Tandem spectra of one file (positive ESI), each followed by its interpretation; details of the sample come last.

{"Title": "F1", "PrecMz": 297.2429, "Charge": "1+", "msms": [[81.071, 258, "C6H9+"], [95.086, 437, "C7H11+"], [107.086, 194, "C8H11+ (loss of C10H22O3)"], [109.102, 248, "C8H13+ (loss of C10H20O3)"], [119.085, 152, "C9H11+ (loss of C9H22O3)"], [121.101, 157, "C9H13+ (loss of C9H20O3)"], [123.117, 179, "C9H15+ (loss of C9H18O3)"], [147.117, 178, "C11H15+ (loss of C7H18O3)"], [236.761, 137], [243.210, 228], [279.233, 999, "C18H31O2+ (loss of H2O)"], [297.244, 214, "C18H33O3+ precursor"]]}
Interpretation: The ion is C18H33O3+. Estimated probability 1.00. tR 135 s. Collision energy 25.

{"Title": "F2", "PrecMz": 524.3719, "Charge": "1+", "msms": [[86.097, 56, "C5H12N+"], [104.108, 738, "C5H14NO+"], [125.000, 17], [184.074, 999, "C5H15NO4P+"], [258.111, 17], [341.305, 21], [506.361, 97, "C26H53NO6P+ (loss of H2O)"], [524.372, 269, "C26H55NO7P+ precursor"]]}
Interpretation: Lipid: LPC 18:0 (C26H54NO7P, [M+H]+). tR 147 s. Collision energy 25.

{"Title": "F3", "PrecMz": 438.3790, "Charge": "1+", "msms": [[85.102, 328, "C6H13+"], [89.060, 999], [133.086, 738], [177.112, 227], [183.175, 116, "C12H23O+"], [239.149, 538, "C10H23O6+ (loss of C13H29N)"], [315.138, 102], [316.767, 114], [421.351, 190]]}
Interpretation: Ion C23H52NO6+, likely [M+NH4]+ of C23H48O6; structure open. Class: Organooxygen compounds. Estimated probability 0.96. tR 117 s. Collision energy 25.
Possible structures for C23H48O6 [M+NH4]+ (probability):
  2-[2-[2-[2-(2-tridecoxyethoxy)ethoxy]ethoxy]ethoxy]ethanol, CCCCCCCCCCCCCOCCOCCOCCOCCOCCO, p=0.30
  other, p=0.70

{"Title": "F4", "PrecMz": 529.3998, "Charge": "1+", "msms": [[76.012, 21], [86.097, 82, "C5H12N+"], [104.108, 909, "C5H14NO+"], [126.850, 25], [184.074, 999, "C9H12O4+•"], [429.993, 25], [511.388, 92], [529.399, 321, "C32H53N2O4+ precursor"]]}
Interpretation: Precursor ion composition C32H53N2O4+; no structure assigned. tR 144 s. Collision energy 25.

{"Title": "F5", "PrecMz": 480.3085, "Charge": "1+", "msms": [[83.086, 49, "C6H11+"], [107.086, 25], [121.101, 28], [135.117, 26], [168.114, 55], [193.145, 36], [221.917, 25], [265.253, 26], [296.333, 62, "C20H42N+ (loss of C3H5O7P)"], [313.356, 143], [339.290, 999], [339.331, 54], [462.453, 61], [480.313, 38, "C23H47NO7P+ precursor"]]}
Interpretation: Level 3: LPE 18:1 | C23H46NO7P | [M+H]+. tR 109 s. Collision energy 25.

{"Title": "F6", "PrecMz": 397.2008, "Charge": "1+", "msms": [[88.932, 24], [89.083, 24], [107.087, 25], [111.044, 32], [119.086, 999, "C9H11+"], [122.907, 24], [124.866, 30], [133.065, 42, "C9H9O+"], [141.849, 24], [236.843, 30]]}
Interpretation: The ion is C24H29O5+. Estimated probability 0.96. tR 117 s. Collision energy 25.
Possible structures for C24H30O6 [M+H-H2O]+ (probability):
  Dimethyldibenzylidene sorbitol, Cc1ccc(C2OC3COC(c4ccc(C)c(C)c4)OC3C(C(O)CO)O2)cc1C, p=0.21
  Cc1ccc(C)c(C2OC3COC(c4cc(C)ccc4C)OC3C(C(O)CO)O2)c1, p=0.07
  other, p=0.72

{"Title": "F7", "PrecMz": 570.4579, "Charge": "1+", "msms": [[89.060, 999, "C4H9O2+"], [133.086, 935, "C6H13O3+"], [177.113, 352, "C8H17O4+"], [195.940, 82], [371.228, 259], [406.123, 89], [465.239, 95], [476.273, 89], [497.351, 86], [501.667, 97], [554.053, 96]]}
Interpretation: Ion C29H64NO9+, likely [M+NH4]+ of C29H60O9; structure open. Class: Organooxygen compounds. Estimated probability 0.93. tR 124 s. Collision energy 25.
Possible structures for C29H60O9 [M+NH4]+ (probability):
  CCCCCCCCCCCC(C)OCCOCCOCCOCCOCCOCCOCCOCCO, p=0.26
  CCCCCCCCCCCCCOCCOCCOCCOCCOCCOCCOCCOCCO, p=0.14
  CCCCCCCCCCC(CC)OCCOCCOCCOCCOCCOCCOCCOCCO (in silico), p=0.04
  CCCCCCC(CCCCCC)OCCOCCOCCOCCOCCOCCOCCOCCO (in silico), p=0.03
  other, p=0.53

{"Title": "F8", "PrecMz": 474.2849, "Charge": "1+", "msms": [[77.002, 109], [116.148, 106], [119.086, 999, "C9H11+"], [135.081, 224, "C9H11O+"], [147.980, 113], [200.201, 145, "C12H26NO+"], [344.127, 131, "C19H20O6+•"], [415.212, 129, "C24H31O6+ (loss of C3H9N)"]]}
Interpretation: The ion is C27H40NO6+. Estimated probability 0.91. tR 103 s. Collision energy 25.

{"Title": "F9", "PrecMz": 482.4048, "Charge": "1+", "msms": [[82.092, 104], [84.936, 116], [85.102, 231, "C6H13+"], [89.060, 999], [104.107, 233], [133.086, 953], [177.112, 250], [184.073, 268], [193.202, 133], [282.732, 140], [283.175, 518], [465.381, 177, "C25H53O7+ (loss of NH3)"]]}
Interpretation: The ion is C25H56NO7+. Class: Organooxygen compounds. Estimated probability 1.00. tR 103 s. Collision energy 25.

{"Title": "F10", "PrecMz": 570.4587, "Charge": "1+", "msms": [[85.102, 182, "C6H13+"], [89.060, 999, "C4H9O2+"], [133.086, 630, "C6H13O3+"], [177.113, 242, "C8H17O4+"], [230.968, 178], [259.091, 190], [475.322, 212]]}
Interpretation: Ion C29H64NO9+, likely [M+NH4]+ of C29H60O9; structure open. Class: Organooxygen compounds. Estimated probability 0.91. tR 133 s. Collision energy 25.
Possible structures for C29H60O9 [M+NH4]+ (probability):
  CCCCCCCCCCCC(C)OCCOCCOCCOCCOCCOCCOCCOCCO, p=0.26
  CCCCCCCCCCCCCOCCOCCOCCOCCOCCOCCOCCOCCO, p=0.14
  CCCCCCCCCCC(CC)OCCOCCOCCOCCOCCOCCOCCOCCO (in silico), p=0.04
  CCCCCCC(CCCCCC)OCCOCCOCCOCCOCCOCCOCCOCCO (in silico), p=0.03
  other, p=0.53

{"Title": "F11", "PrecMz": 546.3538, "Charge": "1+", "msms": [[86.097, 123, "C5H12N+"], [104.108, 999, "C5H14NO+"], [132.862, 56], [137.159, 47], [146.982, 89, "C2H5NaO4P+"], [341.304, 56], [407.807, 55], [429.970, 56], [487.280, 885], [546.355, 153, "C26H54NNaO7P+ precursor"]]}
Interpretation: C26H54NO7P, seen as [M+Na]+: LPC 18:0. The spectrum gives chain length, not branching or attachment site. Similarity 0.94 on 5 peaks. tR 157 s. Collision energy 25.

{"Title": "F12", "PrecMz": 529.4001, "Charge": "1+", "msms": [[86.097, 57, "C5H12N+"], [89.060, 52], [104.107, 707, "C5H14NO+"], [184.074, 999, "C9H12O4+•"], [336.710, 35], [511.389, 91], [529.402, 270, "C32H53N2O4+ precursor"]]}
Interpretation: Formula only (level 4): ion C32H53N2O4+; adduct uncertain. tR 152 s. Collision energy 25.

{"Title": "F13", "PrecMz": 524.3719, "Charge": "1+", "msms": [[86.097, 41, "C5H12N+"], [125.145, 19], [167.935, 18], [184.073, 999, "C5H15NO4P+"], [209.118, 18], [524.365, 48]]}
Interpretation: The ion is C26H55NO7P+. Class: Glycerophospholipids. Estimated probability 1.00. tR 139 s. Collision energy 25.

{"Title": "F14", "PrecMz": 526.4313, "Charge": "1+", "msms": [[85.102, 342, "C6H13+"], [85.106, 57], [89.060, 999], [113.132, 63, "C8H17+"], [117.091, 81, "C6H13O2+"], [133.086, 971], [171.962, 61], [177.113, 333], [219.029, 63], [327.201, 272], [427.031, 63], [509.407, 173, "C27H57O8+ (loss of NH3)"]]}
Interpretation: Ion C27H60NO8+, likely [M+NH4]+ of C27H56O8; structure open. Estimated probability 0.96. tR 101 s. Collision energy 25.
Possible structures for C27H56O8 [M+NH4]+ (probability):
  CCCCCCCCCCCCCOCCOCCOCCOCCOCCOCCOCCO, p=0.19
  CCCCCCCCCCCC(C)OCCOCCOCCOCCOCCOCCOCCO (in silico), p=0.10
  other, p=0.71

{"Title": "F15", "PrecMz": 496.3397, "Charge": "1+", "msms": [[78.052, 11], [86.097, 61, "C5H12N+"], [89.060, 29], [92.125, 12], [104.108, 818, "C5H14NO+"], [125.001, 14], [133.087, 27], [184.074, 999, "C5H15NO4P+"], [258.111, 17], [283.175, 13], [313.273, 26], [478.330, 102, "C24H49NO6P+ (loss of H2O)"], [493.806, 12], [496.340, 238, "C24H51NO7P+ precursor"]]}
Interpretation: Lipid: LPC 16:0 (C24H50NO7P, [M+H]+). tR 115 s. Collision energy 25.

{"Title": "F16", "PrecMz": 358.3681, "Charge": "1+", "msms": [[82.058, 8], [86.062, 8], [91.058, 10], [126.888, 8], [296.332, 77, "C20H42N+ (loss of C2H6O2)"], [340.360, 12, "C22H46NO+ (loss of H2O)"], [358.368, 999, "C22H48NO2+ precursor"]]}
Interpretation: The ion is C22H48NO2+. Estimated probability 0.96. tR 153 s. Collision energy 25.

{"Title": "F17", "PrecMz": 354.3369, "Charge": "1+", "msms": [[81.071, 493, "C6H9+"], [83.086, 859, "C6H11+"], [91.058, 875], [95.086, 436, "C7H11+"], [97.102, 999, "C7H13+"], [99.926, 296], [111.117, 509, "C8H15+"], [125.133, 301, "C9H17+"], [165.127, 229, "C11H17O+ (loss of C11H27NO)"], [285.010, 790], [292.099, 266], [319.300, 463], [330.920, 541], [354.337, 615, "C22H44NO2+ precursor"]]}
Interpretation: The ion is C22H44NO2+. Estimated probability 0.99. tR 151 s. Collision energy 25.

{"Title": "F18", "PrecMz": 522.3556, "Charge": "1+", "msms": [[86.097, 34], [104.108, 16], [125.000, 11], [184.074, 999, "C5H15NO4P+"], [504.342, 10], [522.362, 21, "C26H53NO7P+ precursor"]]}
Interpretation: The ion is C26H53NO7P+. Class: Glycerophospholipids. Estimated probability 1.00. tR 105 s. Collision energy 25.

{"Title": "F19", "PrecMz": 346.3317, "Charge": "1+", "msms": [[212.080, 29], [291.821, 31], [298.312, 108, "C19H40NO+ (loss of CH4O2)"], [346.332, 999, "C20H44NO3+ precursor"]]}
Interpretation: The ion is C20H44NO3+. Estimated probability 0.94. tR 124 s. Collision energy 25.
Possible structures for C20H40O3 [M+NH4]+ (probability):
  Glycol stearate, CCCCCCCCCCCCCCCCCC(=O)OCCO, p=0.10
  other, p=0.90

{"Title": "F20", "PrecMz": 522.3560, "Charge": "1+", "msms": [[86.097, 51, "C5H12N+"], [104.107, 598, "C5H14NO+"], [184.073, 999, "C5H15NO4P+"], [348.840, 29], [366.836, 29], [370.080, 29], [504.348, 67, "C26H51NO6P+ (loss of H2O)"], [522.355, 196, "C26H53NO7P+ precursor"]]}
Interpretation: [M+H]+ of LPC 18:1, C26H52NO7P (rule-based lipid annotation). Double-bond position and branching are not determined. tR 123 s. Collision energy 25.

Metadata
Mass spectrometer: Thermo Q Exactive Orbitrap
Method: positive ion mode
Run type: pooled QC
This injection: chromatography: Reversed phase; ACQUITY UPLC CSH C18 (150 x 2.1mm,1.7um); sample source: Renal cancer cells (RCC4) Factor Value[Ion; material: Renal cancer cells (RCC4)
Dataset: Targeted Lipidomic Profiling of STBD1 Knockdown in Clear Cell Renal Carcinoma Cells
